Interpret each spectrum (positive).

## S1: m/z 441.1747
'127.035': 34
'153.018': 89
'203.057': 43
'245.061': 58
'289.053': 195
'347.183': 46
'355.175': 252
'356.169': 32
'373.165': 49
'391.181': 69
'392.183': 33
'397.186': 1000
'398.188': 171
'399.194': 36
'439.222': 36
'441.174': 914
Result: C19H30NaO10+; most likely C19H30O10 as [M+Na]+. No structure assigned. RT 258 s.
Fragment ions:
  441.174 precursor
  397.186 C18H30NaO8+ loss of CO2
  355.175 C18H27O7+ loss of CH3NaO3
  289.053 C9H14NaO9+
  153.018 C7H5O4+

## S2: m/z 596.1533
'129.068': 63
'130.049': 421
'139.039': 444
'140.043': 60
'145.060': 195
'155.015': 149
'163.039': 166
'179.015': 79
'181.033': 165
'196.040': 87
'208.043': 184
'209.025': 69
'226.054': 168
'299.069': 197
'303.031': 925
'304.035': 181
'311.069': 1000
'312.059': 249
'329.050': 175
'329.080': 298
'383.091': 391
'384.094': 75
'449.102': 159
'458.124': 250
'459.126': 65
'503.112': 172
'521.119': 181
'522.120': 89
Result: C25H30N3O12S+; most likely C25H29N3O12S as [M+H]+. No structure assigned. Class: Carboxylic acids and derivatives. RT 76 s.
Fragment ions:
  521.119 C23H25N2O10S+ loss of C2H5NO2
  503.112 C23H23N2O9S+ loss of C2H7NO3
  449.102 C20H21N2O8S+
  329.080 C13H17N2O6S+
  312.059 C19H10N3S+
  226.054 C10H12NO3S+
  208.043 C10H10NO2S+
  163.039 C9H7O3+
  145.060 C5H9N2O3+
  139.039 C7H7O3+
  130.049 C5H8NO3+
Possible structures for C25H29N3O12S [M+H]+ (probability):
  NC(CCC(=O)NC(CSc1c(C2Oc3cc(O)cc(O)c3CC2O)ccc(O)c1O)C(=O)NCC(=O)O)C(=O)O (in silico) 0.09
  NC(CCC(=O)NC(CSc1cc(C2Oc3cc(O)cc(O)c3CC2O)cc(O)c1O)C(=O)NCC(=O)O)C(=O)O (in silico) 0.06
  other 0.85

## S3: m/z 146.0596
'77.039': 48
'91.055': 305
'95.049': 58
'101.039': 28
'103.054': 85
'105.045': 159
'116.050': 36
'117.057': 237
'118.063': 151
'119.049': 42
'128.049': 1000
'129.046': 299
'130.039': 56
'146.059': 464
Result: The ion is C9H8NO+. Class: Isoquinolines and derivatives. RT 45 s.
Fragment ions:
  146.059 precursor
  128.049 C9H6N+ loss of H2O
  119.049 C8H7O+ loss of HCN
  117.057 C8H7N+•
  103.054 C8H7+ loss of HNCO
  91.055 C7H7+ loss of C2HNO
  77.039 C6H5+ loss of C3H3NO

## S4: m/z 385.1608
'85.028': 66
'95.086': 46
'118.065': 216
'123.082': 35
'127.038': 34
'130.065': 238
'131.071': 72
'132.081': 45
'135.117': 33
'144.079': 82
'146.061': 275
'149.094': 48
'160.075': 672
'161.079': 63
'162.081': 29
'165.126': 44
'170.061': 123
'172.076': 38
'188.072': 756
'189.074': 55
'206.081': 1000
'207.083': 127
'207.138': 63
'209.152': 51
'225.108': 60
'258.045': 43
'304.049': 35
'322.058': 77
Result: C17H25N2O8+; most likely C17H21NO8 as [M+NH4]+. No structure assigned. RT 198 s.
Fragment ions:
  225.108 C7H17N2O6+
  209.152 C13H21O2+
  207.138 C13H19O2+
  206.081 C11H12NO3+
  188.072 C11H10NO2+
  170.061 C11H8NO+
  165.126 C11H17O+
  160.075 C10H10NO+
  146.061 C9H8NO+
  132.081 C9H10N+
  130.065 C9H8N+
  118.065 C8H8N+
  95.086 C7H11+
  85.028 C4H5O2+
Possible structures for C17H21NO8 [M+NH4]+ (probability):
  O=C(O)C(Cc1c[nH]c2ccccc12)OC1OC(CO)C(O)C(O)C1O (in silico) 0.12
  other 0.88

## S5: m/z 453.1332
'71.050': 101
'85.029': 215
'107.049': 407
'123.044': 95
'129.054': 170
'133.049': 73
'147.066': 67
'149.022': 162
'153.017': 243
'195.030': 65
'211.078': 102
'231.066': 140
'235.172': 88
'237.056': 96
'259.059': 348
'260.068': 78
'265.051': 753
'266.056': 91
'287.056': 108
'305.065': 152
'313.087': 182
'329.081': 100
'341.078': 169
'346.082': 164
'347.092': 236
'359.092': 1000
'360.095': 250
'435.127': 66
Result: C28H21O6+; most likely C28H20O6 as [M+H]+. No structure assigned. RT 233 s.
Fragment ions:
  359.092 C22H15O5+ loss of C6H6O
  347.092 C21H15O5+
  346.082 C21H14O5+•
  329.081 C21H13O4+
  313.087 C21H13O3+
  287.056 C15H11O6+
  265.051 C16H9O4+
  259.059 C14H11O5+
  237.056 C15H9O3+
  231.066 C13H11O4+
  153.017 C7H5O4+
  149.022 C8H5O3+
  133.049 C5H9O4+
  129.054 C6H9O3+
  123.044 C7H7O2+
  107.049 C7H7O+
  85.029 C4H5O2+
  71.050 C4H7O+
Possible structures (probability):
  Oc1ccc(C2=Cc3cc(O)cc4c3C(c3cc(O)cc(O)c32)C(c2ccc(O)cc2)O4)cc1 as [M+H]+ 0.10
  O=C1c2cccc3c2C(c2cc(O)cc(O)c2C1c1ccc(O)cc1)C(c1ccc(O)cc1)O3 as [M+H]+ (in silico) 0.05
  Oc1ccc(C2=Cc3c(O)cc(O)cc3C3c4c(cc(O)cc42)OC3c2ccc(O)cc2)cc1 as [M+H]+ 0.05
  Ampelopsin A, Oc1ccc(C2Oc3cc(O)cc4c3C2c2cc(O)cc(O)c2C(c2ccc(O)cc2)C4O)cc1 as [M+H-H2O]+ 0.03
  other 0.77

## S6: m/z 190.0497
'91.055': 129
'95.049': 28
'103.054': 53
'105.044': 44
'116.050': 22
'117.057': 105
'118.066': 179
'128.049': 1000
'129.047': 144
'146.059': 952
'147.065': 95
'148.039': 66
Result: The ion is C10H8NO3+. RT 45 s.
Fragment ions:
  148.039 C8H6NO2+ loss of C2H2O
  146.059 C9H8NO+ loss of CO2
  128.049 C9H6N+ loss of CH2O3
  118.066 C8H8N+ loss of C2O3
  117.057 C8H7N+•
  103.054 C8H7+ loss of C2HNO3
  91.055 C7H7+ loss of C3HNO3
Possible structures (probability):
  2-hydroxyquinolin-1-ium-1-carboxylic acid, O=C(O)[n+]1c(O)ccc2ccccc21 as [M+H]+ 0.23
  quinolin-8-yl hydrogen carbonate, O=C(O)Oc1cccc2cccnc12 as [M+H]+ 0.13
  1-oxoisoquinoline-2-carboxylic acid, O=C(O)n1ccc2ccccc2c1=O as [M+H]+ 0.10
  4-oxoquinoline-1-carboxylic acid, O=C(O)n1ccc(=O)c2ccccc21 as [M+H]+ 0.07
  other 0.47

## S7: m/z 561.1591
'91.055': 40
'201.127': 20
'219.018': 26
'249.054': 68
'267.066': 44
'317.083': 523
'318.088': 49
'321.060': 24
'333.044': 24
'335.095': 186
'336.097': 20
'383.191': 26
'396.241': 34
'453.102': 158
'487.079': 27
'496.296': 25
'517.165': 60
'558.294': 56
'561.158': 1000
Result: C25H30NaO13+; most likely C25H30O13 as [M+Na]+. No structure assigned. RT 245 s.
Fragment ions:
  561.158 precursor
  517.165 C24H30NaO11+ loss of CO2
  317.083 C11H18NaO9+
  267.066 C16H11O4+
  249.054 C16H9O3+
  91.055 C7H7+
Possible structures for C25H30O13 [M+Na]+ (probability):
  O=C(OCc1ccccc1)c1c(O)cccc1OC1OC(COC2OCC(O)C(O)C2O)C(O)C(O)C1O (in silico) 0.15
  O=C(OCc1ccccc1)c1c(O)cccc1OC1OC(COC2OCC(O)(CO)C2O)C(O)C(O)C1O 0.08
  other 0.77

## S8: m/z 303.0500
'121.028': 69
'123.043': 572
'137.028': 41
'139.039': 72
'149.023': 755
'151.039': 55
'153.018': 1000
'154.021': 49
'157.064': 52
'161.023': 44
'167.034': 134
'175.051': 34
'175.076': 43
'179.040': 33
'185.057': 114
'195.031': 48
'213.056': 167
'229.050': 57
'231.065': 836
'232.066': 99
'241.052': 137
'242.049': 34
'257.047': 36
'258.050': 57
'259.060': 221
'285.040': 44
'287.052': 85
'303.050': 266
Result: The ion is C15H11O7+. RT 231 s.
Fragment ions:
  303.050 precursor
  285.040 C15H9O6+ loss of H2O
  259.060 C14H11O5+ loss of CO2
  231.065 C13H11O4+ loss of C2O3
  229.050 C13H9O4+ loss of C2H2O3
  213.056 C13H9O3+ loss of C2H2O4
  167.034 C8H7O4+
  161.023 C9H5O3+
  157.064 C11H9O+
  153.018 C7H5O4+
  151.039 C8H7O3+
  149.023 C8H5O3+
  139.039 C7H7O3+
  123.043 C7H7O2+
  121.028 C7H5O2+

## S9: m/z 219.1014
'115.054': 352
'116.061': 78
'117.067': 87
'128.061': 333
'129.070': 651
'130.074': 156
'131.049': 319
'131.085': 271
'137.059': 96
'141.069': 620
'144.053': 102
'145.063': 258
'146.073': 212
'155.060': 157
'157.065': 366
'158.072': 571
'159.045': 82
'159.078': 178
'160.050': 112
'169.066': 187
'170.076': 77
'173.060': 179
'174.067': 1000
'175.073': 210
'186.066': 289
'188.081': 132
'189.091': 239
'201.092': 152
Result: The ion is C13H15O3+. RT 226 s.
Fragment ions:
  201.092 C13H13O2+ loss of H2O
  189.091 C12H13O2+ loss of CH2O
  174.067 C11H10O2+•
  173.060 C11H9O2+ loss of C2H6O
  159.045 C10H7O2+ loss of C3H8O
  158.072 C11H10O+•
  157.065 C11H9O+ loss of C2H6O2
  146.073 C10H10O+•
  141.069 C11H9+ loss of C2H6O3
  137.059 C8H9O2+ loss of C5H6O
  131.085 C10H11+ loss of C3H4O3
  131.049 C9H7O+ loss of C4H8O2
  129.070 C10H9+ loss of C3H6O3
  115.054 C9H7+

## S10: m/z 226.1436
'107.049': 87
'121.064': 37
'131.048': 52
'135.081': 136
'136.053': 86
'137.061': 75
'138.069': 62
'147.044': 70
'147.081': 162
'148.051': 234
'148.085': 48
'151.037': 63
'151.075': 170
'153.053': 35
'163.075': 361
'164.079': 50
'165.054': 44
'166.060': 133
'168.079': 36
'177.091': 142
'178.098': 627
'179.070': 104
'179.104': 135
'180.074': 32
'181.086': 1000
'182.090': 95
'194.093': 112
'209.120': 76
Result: The ion is C12H20NO3+. RT 179 s.
Fragment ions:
  194.093 C11H14O3+•
  181.086 C10H13O3+ loss of C2H7N
  178.098 C11H14O2+•
  177.091 C11H13O2+ loss of CH7NO
  163.075 C10H11O2+ loss of C2H9NO
  151.075 C9H11O2+ loss of C3H9NO
  148.051 C9H8O2+•
  147.081 C10H11O+ loss of C2H9NO2
  137.061 C8H9O2+ loss of C4H11NO
  135.081 C9H11O+ loss of C3H9NO2
  131.048 C9H7O+ loss of C3H13NO2
  107.049 C7H7O+

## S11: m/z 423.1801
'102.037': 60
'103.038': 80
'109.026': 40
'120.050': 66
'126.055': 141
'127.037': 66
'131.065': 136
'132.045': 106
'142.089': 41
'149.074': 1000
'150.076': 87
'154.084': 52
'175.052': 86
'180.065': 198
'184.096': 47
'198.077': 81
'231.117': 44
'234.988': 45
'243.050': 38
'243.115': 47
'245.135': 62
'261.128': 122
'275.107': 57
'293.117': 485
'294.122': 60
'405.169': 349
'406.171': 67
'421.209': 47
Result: C17H31N2O8S+; most likely C17H30N2O8S as [M+H]+. No structure assigned. RT 196 s.
Fragment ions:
  405.169 C17H29N2O7S+ loss of H2O
  293.117 C11H21N2O5S+
  275.107 C11H19N2O4S+
  261.128 C11H21N2O3S+
  245.135 C16H21S+
  243.115 C11H19N2O2S+
  231.117 C10H19N2O2S+
  198.077 C9H12NO4+
  184.096 C9H14NO3+
  180.065 C9H10NO3+
  149.074 C5H13N2OS+
  132.045 C8H6NO+
  126.055 C6H8NO2+
  103.038 C4H7O3+
  102.037 C4H8NS+
Possible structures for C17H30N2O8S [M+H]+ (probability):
  CC(C)(CO)C(O)C(=O)NCCC(=O)NCCSC(=O)CC(O)CCC(=O)O 0.11
  CC(O)(CC(=O)O)CC(=O)SCCNC(=O)CCNC(=O)C(O)C(C)(C)CO (in silico) 0.05
  other 0.84

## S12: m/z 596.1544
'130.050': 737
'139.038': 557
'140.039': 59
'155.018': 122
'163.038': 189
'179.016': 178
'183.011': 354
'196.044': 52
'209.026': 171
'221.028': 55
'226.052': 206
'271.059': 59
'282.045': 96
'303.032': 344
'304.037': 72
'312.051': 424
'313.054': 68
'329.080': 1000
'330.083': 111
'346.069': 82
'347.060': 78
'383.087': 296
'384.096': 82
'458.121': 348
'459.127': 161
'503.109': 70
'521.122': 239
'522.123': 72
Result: C25H30N3O12S+; most likely C25H29N3O12S as [M+H]+. No structure assigned. Class: Carboxylic acids and derivatives. RT 109 s.
Fragment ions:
  521.122 C23H25N2O10S+ loss of C2H5NO2
  329.080 C13H17N2O6S+
  282.045 C8H12NO10+
  226.052 C10H12NO3S+
  209.026 C10H9O3S+
  183.011 C8H7O3S+
  179.016 C9H7O2S+
  163.038 C9H7O3+
  155.018 C3H7O7+
  139.038 C7H7O3+
  130.050 C5H8NO3+
Possible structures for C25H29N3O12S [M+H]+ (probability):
  NC(CCC(=O)NC(CSc1cc(C2Oc3cc(O)cc(O)c3CC2O)cc(O)c1O)C(=O)NCC(=O)O)C(=O)O (in silico) 0.08
  NC(CCC(=O)NC(CSc1c(C2Oc3cc(O)cc(O)c3CC2O)ccc(O)c1O)C(=O)NCC(=O)O)C(=O)O (in silico) 0.07
  other 0.85

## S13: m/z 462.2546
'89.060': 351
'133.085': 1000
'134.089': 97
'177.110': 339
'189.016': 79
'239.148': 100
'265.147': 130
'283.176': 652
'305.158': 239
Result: C18H40NO12+; most likely C18H36O12 as [M+NH4]+. No structure assigned. Class: Organooxygen compounds. RT 125 s.
Fragment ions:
  283.176 C12H27O7+
  239.148 C10H23O6+
  133.085 C6H13O3+
  89.060 C4H9O2+
Possible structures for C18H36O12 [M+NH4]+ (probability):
  OCCOCCOCCOCCOCCOCCOC1OC(CO)C(O)C(O)C1O (in silico) 0.20
  other 0.80

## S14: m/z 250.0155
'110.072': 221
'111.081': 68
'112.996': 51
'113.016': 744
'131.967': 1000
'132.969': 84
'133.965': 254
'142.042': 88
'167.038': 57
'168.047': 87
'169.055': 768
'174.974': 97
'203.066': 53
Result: [M+H]+ of Clothianidin (C6H8ClN5O2S); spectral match. CN=C(NCc1cnc(Cl)s1)N[N+](=O)[O-]. RT 205 s.
Fragment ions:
  174.974 C5H4ClN2OS+ loss of CH5N3O
  169.055 C6H9N4S+ loss of ClNO2
  167.038 C6H7N4S+ loss of H2ClNO2
  131.967 C4H3ClNS+
  110.072 C5H8N3+

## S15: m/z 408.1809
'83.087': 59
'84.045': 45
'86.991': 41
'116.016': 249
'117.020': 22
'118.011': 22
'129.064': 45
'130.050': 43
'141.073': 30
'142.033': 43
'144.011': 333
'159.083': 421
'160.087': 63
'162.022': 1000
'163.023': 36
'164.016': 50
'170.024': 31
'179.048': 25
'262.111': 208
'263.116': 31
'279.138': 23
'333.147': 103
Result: C16H30N3O7S+; most likely C16H29N3O7S as [M+H]+. No structure assigned. RT 172 s.
Fragment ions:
  333.147 C14H25N2O5S+ loss of C2H5NO2
  262.111 C11H20NO4S+
  164.016 C8H6NOS+
  162.022 C5H8NO3S+
  159.083 C8H15OS+
  144.011 C5H6NO2S+
  142.033 C6H8NOS+
  130.050 C5H8NO3+
  116.016 C4H6NOS+
  86.991 C3H3OS+
  84.045 C4H6NO+
Possible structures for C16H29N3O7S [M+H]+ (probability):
  CCCC(CCO)SCC(NC(=O)CCC(N)C(=O)O)C(=O)NCC(=O)O 0.30
  other 0.70

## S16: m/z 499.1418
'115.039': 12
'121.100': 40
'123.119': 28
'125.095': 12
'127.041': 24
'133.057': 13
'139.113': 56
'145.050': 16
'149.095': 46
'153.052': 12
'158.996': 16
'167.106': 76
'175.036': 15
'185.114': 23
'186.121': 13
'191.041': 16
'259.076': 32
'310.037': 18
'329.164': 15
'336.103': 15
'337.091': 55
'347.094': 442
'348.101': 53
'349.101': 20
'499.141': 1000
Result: C20H28NaO13+; most likely C20H28O13 as [M+Na]+. No structure assigned. Class: Organooxygen compounds. RT 177 s.
Fragment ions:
  499.141 precursor
  347.094 C12H20NaO10+
  259.076 C18H11O2+
  185.114 C8H18NaO3+
  167.106 C10H15O2+
  149.095 C10H13O+
  139.113 C9H15O+
  121.100 C9H13+

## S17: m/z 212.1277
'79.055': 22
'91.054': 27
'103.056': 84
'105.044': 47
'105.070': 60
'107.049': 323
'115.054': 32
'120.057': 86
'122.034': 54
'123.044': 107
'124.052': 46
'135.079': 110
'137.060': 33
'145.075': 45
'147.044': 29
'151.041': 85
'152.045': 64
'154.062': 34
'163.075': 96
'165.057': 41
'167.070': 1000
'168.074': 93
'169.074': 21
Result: The ion is C11H18NO3+. RT 51 s.
Fragment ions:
  167.070 C9H11O3+ loss of C2H7N
  163.075 C10H11O2+ loss of CH7NO
  135.079 C9H11O+ loss of C2H7NO2
  123.044 C7H7O2+ loss of C4H11NO
  107.049 C7H7O+
  105.070 C8H9+

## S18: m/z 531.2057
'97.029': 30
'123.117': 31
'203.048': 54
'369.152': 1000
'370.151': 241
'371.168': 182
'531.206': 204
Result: C22H36NaO13+; most likely C22H36O13 as [M+Na]+. No structure assigned. RT 206 s.
Fragment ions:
  531.206 precursor
  369.152 C16H26NaO8+

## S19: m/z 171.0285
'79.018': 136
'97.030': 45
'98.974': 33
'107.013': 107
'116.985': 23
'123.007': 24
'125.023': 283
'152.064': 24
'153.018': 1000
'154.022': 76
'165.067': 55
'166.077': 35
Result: C7H7O5+; most likely C7H6O5 as [M+H]+. No structure assigned. Class: Benzene and substituted derivatives. RT 28 s.
Fragment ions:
  153.018 C7H5O4+ loss of H2O
  125.023 C6H5O3+ loss of CH2O2
  97.030 C5H5O2+ loss of C2H2O3
  79.018 C5H3O+ loss of C2H4O4

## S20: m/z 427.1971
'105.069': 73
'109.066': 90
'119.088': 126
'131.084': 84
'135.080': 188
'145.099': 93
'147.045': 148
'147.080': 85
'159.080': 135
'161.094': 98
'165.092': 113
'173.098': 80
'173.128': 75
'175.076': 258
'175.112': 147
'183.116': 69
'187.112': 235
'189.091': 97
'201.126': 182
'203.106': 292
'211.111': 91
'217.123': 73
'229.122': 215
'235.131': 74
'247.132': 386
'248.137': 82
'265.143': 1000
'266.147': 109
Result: C21H31O9+; most likely C21H30O9 as [M+H]+. No structure assigned. RT 119 s.
Fragment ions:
  265.143 C15H21O4+
  247.132 C15H19O3+
  235.131 C14H19O3+
  229.122 C15H17O2+
  217.123 C14H17O2+
  211.111 C15H15O+
  203.106 C13H15O2+
  201.126 C14H17O+
  189.091 C12H13O2+
  187.112 C13H15O+
  183.116 C14H15+
  175.112 C12H15O+
  175.076 C11H11O2+
  165.092 C10H13O2+
  159.080 C11H11O+
  147.080 C10H11O+
  147.045 C9H7O2+
  135.080 C9H11O+
  105.069 C8H9+

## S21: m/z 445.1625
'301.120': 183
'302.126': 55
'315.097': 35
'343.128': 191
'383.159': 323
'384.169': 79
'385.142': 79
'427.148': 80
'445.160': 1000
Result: C17H30N2NaO8S+; most likely C17H30N2O8S as [M+Na]+. No structure assigned. Another ion of the same compound would help confirm this. RT 196 s.
Fragment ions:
  445.160 precursor
  385.142 C15H26N2NaO6S+ loss of C2H4O2
  383.159 C16H28N2NaO5S+ loss of CH2O3
  302.126 C10H24NO7S+

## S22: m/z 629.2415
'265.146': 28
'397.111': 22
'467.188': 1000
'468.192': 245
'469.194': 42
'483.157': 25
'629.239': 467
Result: C27H42NaO15+; most likely C27H42O15 as [M+Na]+. No structure assigned. RT 49 s.
Fragment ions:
  629.239 precursor
  467.188 C21H32NaO10+

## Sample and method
Source given for the study: food metagenome
Acquired on: maXis
Study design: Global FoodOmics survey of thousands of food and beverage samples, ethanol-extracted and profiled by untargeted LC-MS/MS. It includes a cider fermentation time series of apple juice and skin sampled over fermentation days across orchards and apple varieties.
Material: food
Method: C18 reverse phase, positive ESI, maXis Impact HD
Project: GFOP - Food - Plate1-26;28
Tags: Food, Global FoodOmics, GFOP, Beverage
